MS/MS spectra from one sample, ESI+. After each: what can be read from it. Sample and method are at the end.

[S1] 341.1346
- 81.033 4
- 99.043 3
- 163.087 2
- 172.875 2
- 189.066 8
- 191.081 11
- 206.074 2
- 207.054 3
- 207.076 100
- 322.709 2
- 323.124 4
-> C15H21N2O7+; most likely C15H20N2O7 as [M+H]+. No structure assigned. Eluted at 4.1 min.
Annotated peaks: 189.066: C10H9N2O2+ | 191.081: C10H11N2O2+ | 207.076: C10H11N2O3+

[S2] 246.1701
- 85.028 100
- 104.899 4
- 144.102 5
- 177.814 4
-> The ion is C12H24NO4+. Eluted at 7.3 min.
Annotated peaks: 85.028: C4H5O2+ | 144.102: C7H14NO2+

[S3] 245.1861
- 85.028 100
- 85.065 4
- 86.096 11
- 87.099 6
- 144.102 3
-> The ion is C12H25N2O3+. Eluted at 7.3 min.
Annotated peaks: 85.028: C4H5O2+ | 86.096: C5H12N+

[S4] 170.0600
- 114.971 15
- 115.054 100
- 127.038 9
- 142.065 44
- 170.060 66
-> The ion is C11H8NO+. Eluted at 5.7 min.
Possible structures for C11H9NO2 [M+H-H2O]+ (probability): 0.30 Indoleacrylic acid, O=C(O)C=Cc1c[nH]c2ccccc12 | 0.70 none of these
Annotated peaks: 115.054: C9H7+ | 142.065: C10H8N+ | 170.060: C11H8NO+ (precursor)

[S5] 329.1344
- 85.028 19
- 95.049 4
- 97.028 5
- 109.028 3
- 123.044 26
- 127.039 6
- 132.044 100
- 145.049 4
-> C14H21N2O7+; most likely C14H17NO7 as [M+NH4]+. No structure assigned. Eluted at 5.8 min.
Possible structures for C14H17NO7 [M+NH4]+ (probability): 0.57 Dhurrin, N#CC(OC1OC(CO)C(O)C(O)C1O)c1ccc(O)cc1 | 0.43 none of these
Annotated peaks: 85.028: C4H5O2+ | 97.028: C5H5O2+ | 123.044: C7H7O2+ | 127.039: C6H7O3+ | 132.044: C8H6NO+

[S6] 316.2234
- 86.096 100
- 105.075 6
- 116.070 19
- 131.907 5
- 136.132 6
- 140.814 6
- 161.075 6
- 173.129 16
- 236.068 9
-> C15H30N3O4+; most likely C15H29N3O4 as [M+H]+. No structure assigned. Eluted at 6.3 min.
Annotated peaks: 86.096: C5H12N+ | 116.070: C5H10NO2+ | 173.129: C8H17N2O2+

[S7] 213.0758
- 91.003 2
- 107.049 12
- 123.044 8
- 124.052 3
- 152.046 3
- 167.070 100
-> C10H13O5+; most likely C10H12O5 as [M+H]+. No structure assigned. Eluted at 6.0 min.
Possible structures for C10H12O5 [M+H]+ (probability): 0.49 COc1cc(CC(=O)O)cc(OC)c1O | 0.51 none of these
Annotated peaks: 107.049: C7H7O+ | 123.044: C7H7O2+ | 167.070: C9H11O3+

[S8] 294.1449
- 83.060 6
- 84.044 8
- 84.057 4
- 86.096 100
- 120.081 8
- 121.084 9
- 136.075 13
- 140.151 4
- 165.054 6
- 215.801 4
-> The ion is C14H20N3O4+. Class: Carboxylic acids and derivatives. Eluted at 5.5 min.
Annotated peaks: 83.060: C4H7N2+ | 84.044: C4H6NO+ | 86.096: C5H12N+ | 120.081: C8H10N+ | 136.075: C8H10NO+ | 165.054: C9H9O3+

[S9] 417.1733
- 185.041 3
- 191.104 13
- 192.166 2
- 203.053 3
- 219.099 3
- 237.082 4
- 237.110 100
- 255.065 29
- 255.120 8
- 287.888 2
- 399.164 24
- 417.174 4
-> Not annotated. Eluted at 5.6 min.

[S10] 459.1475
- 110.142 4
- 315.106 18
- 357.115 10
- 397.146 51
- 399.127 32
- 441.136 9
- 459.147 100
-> C18H28NaO12+; most likely C18H28O12 as [M+Na]+. No structure assigned. Eluted at 7.5 min.
Annotated peaks: 315.106: C14H19O8+ | 357.115: C14H22NaO9+ | 397.146: C17H26NaO9+ | 399.127: C18H23O10+ | 441.136: C18H26NaO11+ | 459.147: C18H28NaO12+ (precursor)

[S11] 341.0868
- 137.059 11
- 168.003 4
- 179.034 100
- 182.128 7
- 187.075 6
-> C15H17O9+; most likely C15H16O9 as [M+H]+. No structure assigned. Eluted at 6.9 min.
Possible structures for C15H16O9 [M+H]+ (probability): 0.30 Esculin, O=c1ccc2cc(OC3OC(CO)C(O)C(O)C3O)c(O)cc2o1 | 0.05 Daphnin, O=c1ccc2ccc(OC3OC(CO)C(O)C(O)C3O)c(O)c2o1 | 0.03 Cichoriin, O=c1ccc2cc(O)c(OC3OC(CO)C(O)C(O)C3O)cc2o1 | 0.62 none of these
Annotated peaks: 137.059: C8H9O2+ | 179.034: C9H7O4+ | 187.075: C12H11O2+

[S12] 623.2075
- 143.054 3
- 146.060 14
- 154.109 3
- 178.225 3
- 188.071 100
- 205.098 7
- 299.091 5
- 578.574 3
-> Not annotated. Eluted at 5.6 min.

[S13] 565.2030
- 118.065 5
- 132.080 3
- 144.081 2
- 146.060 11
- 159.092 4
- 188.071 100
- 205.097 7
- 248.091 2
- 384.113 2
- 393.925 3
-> Unknown. Eluted at 5.7 min.

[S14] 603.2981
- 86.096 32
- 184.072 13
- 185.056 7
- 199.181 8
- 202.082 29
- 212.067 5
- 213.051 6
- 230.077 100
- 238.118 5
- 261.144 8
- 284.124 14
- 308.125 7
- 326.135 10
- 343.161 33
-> C25H43N6O11+; most likely C25H42N6O11 as [M+H]+. No structure assigned. Class: Carboxylic acids and derivatives. Eluted at 7.2 min.
Annotated peaks: 86.096: C5H12N+ | 184.072: C7H10N3O3+ | 199.181: C11H23N2O+ | 202.082: C7H12N3O4+ | 212.067: C8H10N3O4+ | 213.051: C9H5N6O+ | 230.077: C8H12N3O5+ | 238.118: C11H16N3O3+ | 284.124: C14H20O6+• | 343.161: C16H25NO7+•

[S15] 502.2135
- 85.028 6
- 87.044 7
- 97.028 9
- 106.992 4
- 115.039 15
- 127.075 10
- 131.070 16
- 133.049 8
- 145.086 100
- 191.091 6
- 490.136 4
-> C19H36NO14+; most likely C19H32O14 as [M+NH4]+. No structure assigned. Eluted at 7.5 min.
Annotated peaks: 85.028: C4H5O2+ | 87.044: C4H7O2+ | 97.028: C5H5O2+ | 115.039: C5H7O3+ | 127.075: C7H11O2+ | 131.070: C6H11O3+ | 133.049: C5H9O4+ | 145.086: C7H13O3+ | 191.091: C8H15O5+

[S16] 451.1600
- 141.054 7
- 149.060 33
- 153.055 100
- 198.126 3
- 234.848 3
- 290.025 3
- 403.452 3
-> The ion is C22H27O10+. Class: Flavonoids. Eluted at 6.2 min.
Annotated peaks: 141.054: C7H9O3+ | 149.060: C9H9O2+ | 153.055: C8H9O3+

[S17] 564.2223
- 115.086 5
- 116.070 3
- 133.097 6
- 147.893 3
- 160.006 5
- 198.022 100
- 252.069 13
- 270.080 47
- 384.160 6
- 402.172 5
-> No annotation. Eluted at 5.5 min.

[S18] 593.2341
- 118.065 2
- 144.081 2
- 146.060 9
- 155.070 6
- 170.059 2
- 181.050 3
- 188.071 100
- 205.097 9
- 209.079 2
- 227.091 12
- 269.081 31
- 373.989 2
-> Not annotated. Eluted at 5.7 min.

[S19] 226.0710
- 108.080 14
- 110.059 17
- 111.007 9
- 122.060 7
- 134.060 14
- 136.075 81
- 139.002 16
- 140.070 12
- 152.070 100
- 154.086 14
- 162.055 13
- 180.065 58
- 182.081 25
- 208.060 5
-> C10H12NO5+; most likely C10H11NO5 as [M+H]+. No structure assigned. Eluted at 4.9 min.
Annotated peaks: 108.080: C7H10N+ | 110.059: C6H8NO+ | 111.007: C5H3O3+ | 122.060: C7H8NO+ | 134.060: C8H8NO+ | 136.075: C8H10NO+ | 140.070: C7H10NO2+ | 152.070: C8H10NO2+ | 154.086: C8H12NO2+ | 162.055: C9H8NO2+ | 180.065: C9H10NO3+ | 182.081: C9H12NO3+ | 208.060: C10H10NO4+

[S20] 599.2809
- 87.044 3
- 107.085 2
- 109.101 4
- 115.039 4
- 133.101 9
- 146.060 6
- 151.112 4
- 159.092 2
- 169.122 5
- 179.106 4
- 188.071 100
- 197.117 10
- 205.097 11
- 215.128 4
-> No annotation. Eluted at 5.6 min.

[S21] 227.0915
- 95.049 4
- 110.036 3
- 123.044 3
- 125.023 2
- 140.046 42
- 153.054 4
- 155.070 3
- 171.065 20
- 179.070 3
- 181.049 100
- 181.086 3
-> The ion is C11H15O5+. Class: Organooxygen compounds. Eluted at 7.0 min.
Annotated peaks: 95.049: C6H7O+ | 140.046: C7H8O3+• | 171.065: C8H11O4+ | 181.049: C9H9O4+

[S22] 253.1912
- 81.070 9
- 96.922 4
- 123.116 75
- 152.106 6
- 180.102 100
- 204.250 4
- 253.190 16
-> C14H25N2O2+; most likely C14H24N2O2 as [M+H]+. No structure assigned. Eluted at 5.9 min.
Possible structures for C14H24N2O2 [M+H]+ (probability): 0.34 CC1CC(=O)N(C2CC(C)(C)NC(C)(C)C2)C1=O | 0.15 1-(2,2,6,6-tetramethylpiperidin-4-yl)piperidine-2,6-dione, CC1(C)CC(N2C(=O)CCCC2=O)CC(C)(C)N1 | 0.51 none of these
Annotated peaks: 81.070: C6H9+ | 123.116: C9H15+ | 152.106: C9H14NO+ | 180.102: C10H14NO2+ | 253.190: C14H25N2O2+ (precursor)

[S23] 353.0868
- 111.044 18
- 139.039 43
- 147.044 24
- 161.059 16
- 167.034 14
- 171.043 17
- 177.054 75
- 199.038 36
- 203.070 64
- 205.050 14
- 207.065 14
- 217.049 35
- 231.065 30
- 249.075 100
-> C16H17O9+; most likely C16H16O9 as [M+H]+. No structure assigned. Eluted at 5.9 min.
Annotated peaks: 111.044: C6H7O2+ | 139.039: C7H7O3+ | 147.044: C9H7O2+ | 161.059: C10H9O2+ | 167.034: C8H7O4+ | 171.043: C11H7O2+ | 177.054: C10H9O3+ | 199.038: C12H7O3+ | 203.070: C12H11O3+ | 205.050: C11H9O4+ | 207.065: C11H11O4+ | 217.049: C12H9O4+ | 231.065: C13H11O4+ | 249.075: C13H13O5+

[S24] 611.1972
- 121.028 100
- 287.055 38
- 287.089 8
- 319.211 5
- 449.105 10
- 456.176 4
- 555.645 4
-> The ion is C28H35O15+. Eluted at 7.1 min.
Annotated peaks: 121.028: C7H5O2+ | 287.055: C15H11O6+ | 449.105: C21H21O11+

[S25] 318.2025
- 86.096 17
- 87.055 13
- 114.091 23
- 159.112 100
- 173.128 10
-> C14H28N3O5+; most likely C14H27N3O5 as [M+H]+. No structure assigned. Eluted at 7.2 min.
Possible structures for C14H27N3O5 [M+H]+ (probability): 0.09 Ser-Val-Leu, CC(C)CC(NC(=O)C(NC(=O)C(N)CO)C(C)C)C(=O)O | 0.04 Leu-Ser-Val, CC(C)CC(N)C(=O)NC(CO)C(=O)NC(C(=O)O)C(C)C | 0.87 none of these
Annotated peaks: 86.096: C5H12N+ | 87.055: C3H7N2O+ | 114.091: C6H12NO+ | 159.112: C7H15N2O2+ | 173.128: C8H17N2O2+

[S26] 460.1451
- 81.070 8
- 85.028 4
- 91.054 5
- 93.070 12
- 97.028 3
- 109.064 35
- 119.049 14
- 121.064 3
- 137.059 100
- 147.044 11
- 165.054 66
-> Level 4: C19H22O12 | [M+NH4]+. Eluted at 5.9 min.
Annotated peaks: 81.070: C6H9+ | 85.028: C4H5O2+ | 91.054: C7H7+ | 93.070: C7H9+ | 109.064: C7H9O+ | 119.049: C8H7O+ | 137.059: C8H9O2+ | 147.044: C9H7O2+ | 165.054: C9H9O3+

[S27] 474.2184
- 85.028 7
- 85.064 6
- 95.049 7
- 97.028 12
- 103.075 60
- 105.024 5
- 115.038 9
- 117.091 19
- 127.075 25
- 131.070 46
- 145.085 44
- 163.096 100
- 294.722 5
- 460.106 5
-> C18H36NO13+; most likely C18H32O13 as [M+NH4]+. No structure assigned. Eluted at 5.2 min.
Annotated peaks: 85.028: C4H5O2+ | 85.064: C5H9O+ | 95.049: C6H7O+ | 97.028: C5H5O2+ | 103.075: C5H11O2+ | 115.038: C5H7O3+ | 117.091: C6H13O2+ | 127.075: C7H11O2+ | 131.070: C6H11O3+ | 145.085: C7H13O3+ | 163.096: C7H15O4+

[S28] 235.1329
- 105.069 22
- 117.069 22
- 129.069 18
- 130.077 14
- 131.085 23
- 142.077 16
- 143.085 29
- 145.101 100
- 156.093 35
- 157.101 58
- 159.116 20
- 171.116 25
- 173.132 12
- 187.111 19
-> C14H19O3+; most likely C14H18O3 as [M+H]+. No structure assigned. Eluted at 7.2 min.
Possible structures for C14H18O3 [M+H]+ (probability): 0.07 Pterosin G, Cc1cc2c(c(C)c1CCO)C(=O)C(CO)C2 | 0.04 CC1=CC2CC(C)(C)C(O)C2C2=C1COC2=O | 0.89 none of these
Annotated peaks: 105.069: C8H9+ | 117.069: C9H9+ | 129.069: C10H9+ | 130.077: C10H10+• | 131.085: C10H11+ | 142.077: C11H10+• | 143.085: C11H11+ | 145.101: C11H13+ | 156.093: C12H12+• | 157.101: C12H13+ | 159.116: C12H15+ | 171.116: C13H15+ | 173.132: C13H17+ | 187.111: C13H15O+

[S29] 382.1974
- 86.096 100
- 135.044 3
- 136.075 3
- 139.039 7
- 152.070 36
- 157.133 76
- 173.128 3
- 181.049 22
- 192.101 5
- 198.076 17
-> C18H28N3O6+; most likely C18H27N3O6 as [M+H]+. No structure assigned. Eluted at 6.4 min.
Annotated peaks: 86.096: C5H12N+ | 139.039: C7H7O3+ | 152.070: C8H10NO2+ | 157.133: C8H17N2O+ | 181.049: C9H9O4+ | 192.101: C11H14NO2+ | 198.076: C9H12NO4+

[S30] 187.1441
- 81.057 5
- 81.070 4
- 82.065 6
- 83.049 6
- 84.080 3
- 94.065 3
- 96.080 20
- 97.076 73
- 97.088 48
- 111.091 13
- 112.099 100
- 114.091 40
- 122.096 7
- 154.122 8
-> C9H19N2O2+; most likely C9H18N2O2 as [M+H]+. No structure assigned. Eluted at 4.5 min.
Annotated peaks: 82.065: C5H8N+ | 83.049: C5H7O+ | 96.080: C6H10N+ | 97.076: C5H9N2+ | 111.091: C6H11N2+ | 114.091: C6H12NO+ | 122.096: C8H12N+

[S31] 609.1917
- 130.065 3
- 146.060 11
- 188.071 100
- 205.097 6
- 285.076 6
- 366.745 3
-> Unassigned. Eluted at 5.7 min.

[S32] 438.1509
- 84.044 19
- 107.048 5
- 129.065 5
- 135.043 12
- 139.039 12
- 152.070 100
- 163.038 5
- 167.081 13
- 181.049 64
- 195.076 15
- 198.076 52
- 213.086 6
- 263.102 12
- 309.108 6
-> The ion is C19H24N3O9+. Class: Polypeptides. Eluted at 5.0 min.
Annotated peaks: 84.044: C4H6NO+ | 107.048: C7H7O+ | 129.065: C5H9N2O2+ | 135.043: C8H7O2+ | 139.039: C7H7O3+ | 152.070: C8H10NO2+ | 163.038: C9H7O3+ | 167.081: C8H11N2O2+ | 181.049: C9H9O4+ | 195.076: C9H11N2O3+ | 198.076: C9H12NO4+ | 213.086: C9H13N2O4+ | 263.102: C13H15N2O4+ | 309.108: C14H17N2O6+

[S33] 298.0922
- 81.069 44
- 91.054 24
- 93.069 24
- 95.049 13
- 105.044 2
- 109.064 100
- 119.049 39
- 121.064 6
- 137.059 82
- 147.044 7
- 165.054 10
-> The ion is C13H16NO7+. Class: Carboxylic acids and derivatives. Eluted at 5.8 min.
Annotated peaks: 81.069: C6H9+ | 91.054: C7H7+ | 93.069: C7H9+ | 95.049: C6H7O+ | 109.064: C7H9O+ | 119.049: C8H7O+ | 121.064: C8H9O+ | 137.059: C8H9O2+ | 147.044: C9H7O2+ | 165.054: C9H9O3+

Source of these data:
Organism or sample type: Sorghum bicolor
Acquired on: Orbitrap Fusion
Material: root
Strain: accession PI56
Method: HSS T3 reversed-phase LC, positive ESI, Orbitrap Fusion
Title: Sorghum Root Metabolomics
Tags: Sorghum, root, plant
